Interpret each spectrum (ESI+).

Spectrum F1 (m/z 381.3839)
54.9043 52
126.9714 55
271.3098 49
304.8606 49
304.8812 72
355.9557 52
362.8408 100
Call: Unknown. Elutes at 13.6 min. Energy setting: 35.

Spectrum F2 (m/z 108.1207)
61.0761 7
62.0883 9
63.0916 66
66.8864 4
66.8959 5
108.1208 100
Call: Not annotated. Elutes at 13.7 min. Energy setting: 35.

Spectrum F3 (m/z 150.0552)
93.0341 1 C6H5O+ (C2H3NO lost)
100.9643 1
104.0534 1
121.0286 7 C7H5O2+ (CH3N lost)
122.0604 29 C7H8NO+ (CO lost)
123.9641 2
130.8525 1
150.0551 100 C8H8NO2+ precursor
Call: Ion formula C8H8NO2+; adduct and structure open. Elutes at 13.7 min. Energy setting: 35.

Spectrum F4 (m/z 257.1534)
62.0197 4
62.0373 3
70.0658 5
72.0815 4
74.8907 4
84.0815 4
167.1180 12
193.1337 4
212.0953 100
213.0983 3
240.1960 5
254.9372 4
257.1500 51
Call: Unknown. Elutes at 13.7 min. Energy setting: 35.

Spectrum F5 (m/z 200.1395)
84.0815 12 C5H10N+
99.0558 27 C4H7N2O+
112.0761 3
127.0505 9 C5H7N2O2+ (C4H11N lost)
155.1181 18 C8H15N2O+ (CH3NO lost)
183.1131 100 C9H15N2O2+ (NH3 lost)
184.1166 5
200.1396 47 C9H18N3O2+ precursor
Call: Ion formula C9H18N3O2+; adduct and structure open. Elutes at 13.7 min. Energy setting: 35.
Structure candidates for C9H17N3O2 [M+H]+, most likely first: 0.42 3-(4-aminobutyl)-6-methylpiperazine-2,5-dione, CC1NC(=O)C(CCCCN)NC1=O | 0.58 other

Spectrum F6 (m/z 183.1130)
51.9155 3
61.9137 2
82.0566 3
84.0815 19 C5H10N+ (C4H5NO2 lost)
99.0558 47 C4H7N2O+ (C5H8O lost)
112.0762 6 C6H10NO+ (C3H5NO lost)
127.0505 16 C5H7N2O2+ (C4H8 lost)
128.0584 4
138.0918 4 C8H12NO+ (CH3NO lost)
155.1181 27 C8H15N2O+ (CO lost)
158.8415 2
166.0501 9
183.1132 100 C9H15N2O2+ precursor
Call: Ion formula C9H15N2O2+; adduct and structure open. Possibly formed in the source. Elutes at 13.8 min. Energy setting: 35.

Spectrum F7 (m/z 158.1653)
61.9253 21
61.9309 17
61.9984 16
69.9578 17
70.0659 75 C4H8N+ (C4H12N2 lost)
72.0816 94 C4H10N+ (C4H10N2 lost)
72.9824 17
84.0815 100 C5H10N+ (C3H10N2 lost)
89.1080 86 C4H13N2+ (C4H7N lost)
98.0968 35 C6H12N+ (C2H8N2 lost)
102.0918 23
112.1124 17 C7H14N+ (CH6N2 lost)
123.9278 18
158.1659 22 C8H20N3+ precursor
Call: C8H20N3+; most likely C8H19N3 as [M+H]+. No structure assigned. Elutes at 13.8 min. Energy setting: 35.
Structure candidates for C8H19N3 [M+H]+, most likely first: 0.15 NCC=CCNCCCCN (in silico) | 0.03 CNCCCNCC=CCN (in silico) | 0.82 other

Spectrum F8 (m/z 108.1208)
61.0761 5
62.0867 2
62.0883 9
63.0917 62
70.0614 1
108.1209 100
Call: Not annotated. Elutes at 13.8 min. Energy setting: 35.

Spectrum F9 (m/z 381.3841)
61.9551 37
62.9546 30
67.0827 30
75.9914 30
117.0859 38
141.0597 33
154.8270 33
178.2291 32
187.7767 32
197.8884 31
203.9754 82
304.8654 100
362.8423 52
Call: Unassigned. Elutes at 13.9 min. Energy setting: 35.

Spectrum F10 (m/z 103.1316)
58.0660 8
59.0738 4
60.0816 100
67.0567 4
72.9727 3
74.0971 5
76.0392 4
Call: No annotation. Elutes at 14.0 min. Energy setting: 35.

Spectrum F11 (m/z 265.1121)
81.0454 4 C4H5N2+
122.0716 100 C6H8N3+
123.0748 3
144.0480 30 C6H10NOS+
241.9883 5
248.1129 2
Call: Ion formula C12H17N4OS+; adduct and structure open. Likely class: Diazines. Elutes at 14.0 min. Energy setting: 35.

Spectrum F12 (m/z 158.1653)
56.9523 14
58.0660 27 C3H8N+
61.8895 15
70.0660 66 C4H8N+ (C4H12N2 lost)
72.0815 100 C4H10N+ (C4H10N2 lost)
84.0815 74 C5H10N+ (C3H10N2 lost)
89.1080 71 C4H13N2+ (C4H7N lost)
95.8691 13
98.0971 27 C6H12N+ (C2H8N2 lost)
102.0920 30
112.0763 20
115.1235 17 C6H15N2+ (C2H5N lost)
Call: C8H20N3+; most likely C8H19N3 as [M+H]+. No structure assigned. Likely class: Organonitrogen compounds. Elutes at 14.2 min. Energy setting: 35.
Structure candidates for C8H19N3 [M+H]+, most likely first: 0.15 NCC=CCNCCCCN (in silico) | 0.03 CNCCCNCC=CCN (in silico) | 0.82 other

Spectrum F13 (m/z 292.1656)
84.0814 20 C5H10N+
85.0403 16 C3H5N2O+
107.0496 11 C7H7O+
112.0761 6 C6H10NO+
129.1026 5 C6H13N2O+
136.0759 22 C8H10NO+
146.0602 7 C9H8NO+
169.0975 9 C8H13N2O2+
191.0817 7 C10H11N2O2+
202.1229 8 C13H16NO+ (C2H6N2O2 lost)
247.1442 20 C14H19N2O2+ (CH3NO lost)
275.1392 100 C15H19N2O3+ (NH3 lost)
276.1426 7
292.1659 50 C15H22N3O3+ precursor
Call: C15H22N3O3+; most likely C15H21N3O3 as [M+H]+. No structure assigned. Likely class: Carboxylic acids and derivatives. Elutes at 14.2 min. Energy setting: 35.

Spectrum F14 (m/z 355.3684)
57.0707 44 C4H9+
69.0707 44 C5H9+
81.0707 27 C6H9+
83.0863 35 C6H11+
84.0814 23 C5H10N+
93.0706 21 C7H9+
95.0862 35 C7H11+
97.1019 40 C7H13+
109.1016 23 C8H13+
111.1174 31 C8H15+
121.1015 23 C9H13+
135.1170 34 C10H15+
321.3156 43
338.3422 100 C22H44NO+ (NH3 lost)
Call: C22H47N2O+; most likely C22H43NO as [M+NH4]+. No structure assigned. Elutes at 14.2 min. Energy setting: 35.

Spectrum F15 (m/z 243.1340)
69.9036 3
70.0659 4 C4H8N+
84.0814 7 C5H10N+
125.1078 3 C7H13N2+
140.9593 6
151.1827 3
152.0944 7
153.1025 70 C8H13N2O+ (C3H6O3 lost)
175.1195 3
179.0175 3
198.1127 3 C10H16NO3+ (CH3NO lost)
224.8973 7
226.1077 3 C11H16NO4+ (NH3 lost)
243.1344 100 C11H19N2O4+ precursor
Call: Ion formula C11H19N2O4+; adduct and structure open. Elutes at 14.3 min. Energy setting: 35.

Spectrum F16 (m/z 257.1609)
84.0451 7 C4H6NO+
84.0815 30 C5H10N+
129.1026 100 C6H13N2O+
139.0505 4 C6H7N2O2+
167.0452 3
193.1340 5
195.1133 15 C10H15N2O2+ (CH6N2O lost)
212.0955 44
222.1241 19 C11H16N3O2+ (H2O + NH3 lost)
223.1081 35
239.1389 4
239.1508 19 C11H19N4O2+ (H2O lost)
240.1346 34 C11H18N3O3+ (NH3 lost)
257.1613 38 C11H21N4O3+ precursor
Call: Ion formula C11H21N4O3+; adduct and structure open. Likely class: Carboxylic acids and derivatives. Elutes at 14.3 min. Energy setting: 35.
Structure candidates, most likely first: 0.06 NCCCCC1NC(=O)C(CCC(N)=O)NC1=O as [M+H]+ (in silico) | 0.05 NC(=O)CCC(N)C(=O)NC1CCCCNC1=O as [M+H]+ (in silico) | 0.04 Gln-Lys, NCCCCC(NC(=O)C(N)CCC(N)=O)C(=O)O as [M+H-H2O]+ | 0.85 other

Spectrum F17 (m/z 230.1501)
84.0814 6 C5H10N+
129.1026 8 C6H13N2O+
139.0868 16 C7H11N2O+ (C3H9NO2 lost)
141.0661 18 C6H9N2O2+ (C4H11NO lost)
152.1071 4
167.1181 12 C9H15N2O+ (CH5NO2 lost)
169.0974 44 C8H13N2O2+ (C2H7NO lost)
185.1288 5 C9H17N2O2+ (CH3NO lost)
186.1241 10 C8H16N3O2+ (C2H4O lost)
195.1131 24 C10H15N2O2+ (H2O + NH3 lost)
212.1397 4
213.1235 100 C10H17N2O3+ (NH3 lost)
214.1273 6
230.1502 67 C10H20N3O3+ precursor
Call: C10H20N3O3+; most likely C10H19N3O3 as [M+H]+. No structure assigned. Elutes at 14.3 min. Energy setting: 35.
Structure candidates for C10H19N3O3 [M+H]+, most likely first: 0.15 CC(O)C1NC(=O)C(CCCCN)NC1=O (in silico) | 0.85 other

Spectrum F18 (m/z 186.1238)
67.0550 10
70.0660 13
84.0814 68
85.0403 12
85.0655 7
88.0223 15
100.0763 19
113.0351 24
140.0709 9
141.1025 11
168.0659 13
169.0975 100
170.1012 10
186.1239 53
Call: No annotation. Elutes at 14.3 min. Energy setting: 35.

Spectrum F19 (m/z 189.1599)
60.0816 32 C3H10N+ protonated trimethylamine
84.0814 100 C5H10N+
95.0610 3
98.0605 2
116.0710 5
130.0865 100 C6H12NO2+ (C3H9N lost)
131.0898 2
144.1384 5 C8H18NO+ (CH3NO lost)
189.1600 68 C9H21N2O2+ precursor
Call: Putatively Nepsilon,nepsilon,nepsilon-trimethyllysine (C9H20N2O2, [M+H]+): C[N+](C)(C)CCCCC(N)C(=O)[O-]. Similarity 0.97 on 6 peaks. Elutes at 14.4 min. Energy setting: 35.

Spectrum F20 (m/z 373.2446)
58.0659 5 C3H8N+
70.0659 12 C4H8N+
84.0815 11 C5H10N+
88.0763 20 C4H10NO+
100.0762 48 C5H10NO+
128.0706 6 C6H10NO2+
129.1025 7 C6H13N2O+
140.0706 8 C7H10NO2+
158.0814 16 C7H12NO3+
186.0762 5 C8H12NO4+
245.1503 18 C11H21N2O4+
314.1713 7 C14H24N3O5+ (C3H9N lost)
343.2341 46
373.2449 100 C17H33N4O5+ precursor
Call: Ion formula C17H33N4O5+; adduct and structure open. Elutes at 14.4 min. Energy setting: 35.

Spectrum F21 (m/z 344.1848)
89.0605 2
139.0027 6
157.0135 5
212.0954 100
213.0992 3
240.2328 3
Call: Unknown. Elutes at 14.5 min. Energy setting: 35.

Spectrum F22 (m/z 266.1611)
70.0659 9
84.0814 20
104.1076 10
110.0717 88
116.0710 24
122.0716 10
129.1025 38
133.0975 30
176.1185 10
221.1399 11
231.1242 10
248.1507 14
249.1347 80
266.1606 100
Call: Unassigned. Elutes at 14.5 min. Energy setting: 35.

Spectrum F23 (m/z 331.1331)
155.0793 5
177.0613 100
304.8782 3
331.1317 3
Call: No annotation. Elutes at 14.6 min. Energy setting: 35.

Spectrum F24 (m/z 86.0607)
61.9438 2
68.0503 90 C4H6N+ (H2O lost)
69.0343 14 C4H5O+ (NH3 lost)
69.0536 10
72.9757 2
86.0607 100 C4H8NO+ precursor
Call: Ion formula C4H8NO+; adduct and structure open. Elutes at 14.6 min. Energy setting: 35.
Structure candidates, most likely first: 0.14 gamma-Aminobutyric acid, NCCCC(=O)O as [M+H-H2O]+ | 0.04 2-Pyrrolidinone, OC1=NCCC1 as [M+H]+ | 0.82 other

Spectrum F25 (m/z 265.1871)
70.0659 30 C4H8N+
84.0815 12 C5H10N+
110.0718 32 C5H8N3+
115.0870 20 C5H11N2O+
116.0710 81 C5H10NO2+
122.0717 47 C6H8N3+
129.1026 16 C6H13N2O+
133.0975 100 C5H13N2O2+
144.0478 10
176.1185 8 C10H14N3+ (H11NO4 lost)
231.1238 6
241.9876 8
248.1506 7
249.1348 36
Call: Ion formula C10H25N4O4+; adduct and structure open. Likely class: Carboxylic acids and derivatives. Elutes at 14.6 min. Energy setting: 35.

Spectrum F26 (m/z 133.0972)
67.0814 2
70.0659 100 C4H8N+ (CH5NO2 lost)
115.0870 8 C5H11N2O+ (H2O lost)
116.0710 49 C5H10NO2+ (NH3 lost)
Call: Ion formula C5H13N2O2+; adduct and structure open. Possibly formed in the source. Elutes at 14.6 min. Energy setting: 35.

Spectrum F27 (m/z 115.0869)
68.0503 3
70.0659 100 C4H8N+ (CH3NO lost)
97.0767 2
115.0871 9 C5H11N2O+ precursor
Call: C5H11N2O+; most likely C5H10N2O as [M+H]+. No structure assigned. Elutes at 14.6 min. Energy setting: 35.
Structure candidates, most likely first: 0.23 3-aminopiperidin-2-one, NC1CCCNC1=O as [M+H]+ | 0.18 Ornithine, NCCCC(N)C(=O)O as [M+H-H2O]+ | 0.11 prolinamide, NC(=O)C1CCCN1 as [M+H]+ | 0.48 other

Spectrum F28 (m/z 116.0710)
70.0659 100 C4H8N+ (CH2O2 lost)
71.0693 4
116.0710 27 C5H10NO2+ precursor
Call: Ion formula C5H10NO2+; adduct and structure open. Likely class: Carboxylic acids and derivatives. Possibly formed in the source. Elutes at 14.7 min. Energy setting: 35.

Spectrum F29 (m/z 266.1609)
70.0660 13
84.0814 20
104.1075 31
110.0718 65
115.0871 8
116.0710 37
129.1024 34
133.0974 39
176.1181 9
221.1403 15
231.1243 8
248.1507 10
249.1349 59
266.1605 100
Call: Unknown. Elutes at 14.7 min. Energy setting: 35.

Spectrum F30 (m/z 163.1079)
55.0551 22 C4H7+
57.0707 60 C4H9+
82.0658 51 C5H8N+ (CH7NO3 lost)
84.0814 11 C5H10N+ (CH5NO3 lost)
89.0604 45 C4H9O2+ (C2H6N2O lost)
100.0762 33 C5H10NO+ (CH5NO2 lost)
101.0965 11
107.0707 11 C4H11O3+ (C2H4N2 lost)
128.0709 100 C6H10NO2+ (H2O + NH3 lost)
133.0287 18
135.0442 16
145.0970 11 C6H13N2O2+ (H2O lost)
146.0813 10 C6H12NO3+ (NH3 lost)
163.1077 10 C6H15N2O3+ precursor
Call: C6H15N2O3+; most likely C6H14N2O3 as [M+H]+. No structure assigned. Likely class: Carboxylic acids and derivatives. Elutes at 14.7 min. Energy setting: 35.
Structure candidates for C6H14N2O3 [M+H]+, most likely first: 0.44 5-hydroxylysine, NCC(O)CCC(N)C(=O)O | 0.13 2,6-diamino-6-hydroxyhexanoic acid, NC(O)CCCC(N)C(=O)O | 0.05 4-hydroxylysine, NCCC(O)CC(N)C(=O)O | 0.38 other

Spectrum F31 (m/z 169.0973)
61.8850 3
84.0814 6 C5H10N+ (C3H3NO2 lost)
85.0402 11 C3H5N2O+ (C5H8O lost)
95.0608 5 C5H7N2+ (C3H6O2 lost)
103.0709 3
109.1331 3
113.0350 15 C4H5N2O2+ (C4H8 lost)
115.0642 3
125.0715 4 C6H9N2O+ (C2H4O lost)
138.0787 5 C7H10N2O+•
139.0870 17 C7H11N2O+ (CH2O lost)
141.1021 3 C7H13N2O+ (CO lost)
151.0868 5 C8H11N2O+ (H2O lost)
169.0974 100 C8H13N2O2+ precursor
Call: Ion formula C8H13N2O2+; adduct and structure open. Elutes at 14.7 min. Energy setting: 35.

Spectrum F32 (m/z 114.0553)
68.0503 39 C4H6N+ (CH2O2 lost)
69.0706 2
70.0316 1
70.0659 33 C4H8N+ (CO2 lost)
79.0550 2
96.0813 2
97.0766 2
114.0554 100 C5H8NO2+ precursor
Call: C5H8NO2+; most likely C5H7NO2 as [M+H]+. No structure assigned. Elutes at 14.7 min. Energy setting: 35.
Structure candidates for C5H7NO2 [M+H]+, most likely first: 0.43 3,4-Dihydro-2H-pyrrole-5-carboxylic acid, O=C(O)C1=NCCC1 | 0.57 other

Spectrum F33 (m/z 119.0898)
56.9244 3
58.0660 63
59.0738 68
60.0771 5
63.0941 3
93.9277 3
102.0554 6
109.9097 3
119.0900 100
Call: Unassigned. Elutes at 14.8 min. Energy setting: 35.

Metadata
Organism: Bacteroides thetaiotaomicron
MS platform: Thermo Q-Exactive HF
Material: microbial cells
Strain: ATCC 29148
Treatment: 13C-labelled inulin tracer
Time: 24 h
Method: HILIC-HRMS
This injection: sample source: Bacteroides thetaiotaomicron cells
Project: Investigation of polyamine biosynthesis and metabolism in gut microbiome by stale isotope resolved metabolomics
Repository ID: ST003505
